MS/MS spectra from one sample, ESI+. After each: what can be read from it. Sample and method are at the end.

spec = Spectrum(spectrum_id="S1", precursor_charge="1+", pepmass=158.0812, mz_array=[158.0812,86.0606,90.9772,112.0761,146.9615,87.0447,128.9510,125.0030,153.9561,131.9760,135.9471,102.0928,113.9653,114.1294,90.9489,100.1133,125.9616,97.0089,130.0879,87.0400,87.0646,100.0767], intensity_array=[100,38,10,8,8,6,5,5,4,3,3,3,2,2,2,2,2,1,1,1,1,1], annotation=["C7H12NO3+ precursor","C4H8NO+","","C6H10NO+","","C4H7O2+","","","","","","","","","","","","","","","",""])
-> The ion is C7H12NO3+. May be an in-source fragment. (p = 0.97). Elutes at 5.0 min.

spec = Spectrum(spectrum_id="S2", precursor_charge="1+", pepmass=211.1696, mz_array=[109.1016,193.1616,95.0860,165.1661,130.0864,123.1170,81.0705,83.0862,211.1692,123.0807,105.0351,97.1017,137.0978,135.1171,175.1482,121.1014,151.1502,85.0653,183.1745,93.0714,194.1647,107.0870], intensity_array=[100,92,81,77,69,52,50,43,38,29,26,25,23,22,21,19,19,18,16,15,14,13], annotation=["C8H13+","","C7H11+","","","C9H15+","C6H9+","C6H11+","C13H23O2+ precursor","C8H11O+","","C7H13+","","C10H15+","C13H19+","C9H13+","","C5H9O+","C12H23O+","","",""])
-> The ion is C13H23O2+. (p = 1.00). Elutes at 5.0 min.

spec = Spectrum(spectrum_id="S3", precursor_charge="1+", pepmass=186.1124, mz_array=[101.0601,87.0446,186.1124,88.0220,83.0861,102.0634,86.0613,84.9610,88.0488,100.0772,116.1085], intensity_array=[100,65,40,19,7,7,5,4,4,4,3], annotation=["C5H9O2+","C4H7O2+","C9H16NO3+ precursor","","C6H11+","","","","","",""])
-> The ion is C9H16NO3+. (p = 0.99). Elutes at 5.0 min.

spec = Spectrum(spectrum_id="S4", precursor_charge="1+", pepmass=240.0843, mz_array=[172.0968,87.0446,158.0812,83.0861,95.0859,97.1017,81.0706,205.1952,121.1014,135.1169,107.0860,173.1003,109.1014,93.0704,105.0342,149.1323,240.0841,97.0663,123.1185,223.2091,163.0414,163.1502], intensity_array=[100,68,26,24,18,17,16,16,15,12,12,12,12,11,10,10,9,8,8,8,7,7], annotation=["C8H14NO3+","C4H7O2+","C7H12NO3+","C6H11+","C7H11+","C7H13+","C6H9+","","","","C8H11+","","C8H13+","C7H9+","C7H5O+","","C9H15NNaO5+ precursor","","","","",""])
-> C9H15NNaO5+; most likely C9H15NO5 as [M+Na]+. No structure assigned. Class: Carboxylic acids and derivatives. This ion alone may not settle the call. (p = 0.90). Elutes at 5.0 min.

spec = Spectrum(spectrum_id="S5", precursor_charge="1+", pepmass=190.1076, mz_array=[87.0446,130.0864,190.1075,88.0479,131.0903,88.0771,101.0611,173.1351,86.0615,148.0984,133.0665], intensity_array=[100,57,11,5,5,4,3,3,2,2,2], annotation=["C4H7O2+","C6H12NO2+","C8H16NO4+ precursor","","","","","","","",""])
-> The ion is C8H16NO4+. Class: Carboxylic acids and derivatives. (p = 1.00). Elutes at 5.1 min.

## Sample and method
Mass spectrometer: Q-Exactive
Sample: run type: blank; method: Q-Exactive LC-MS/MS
Study: 3D-Maize I
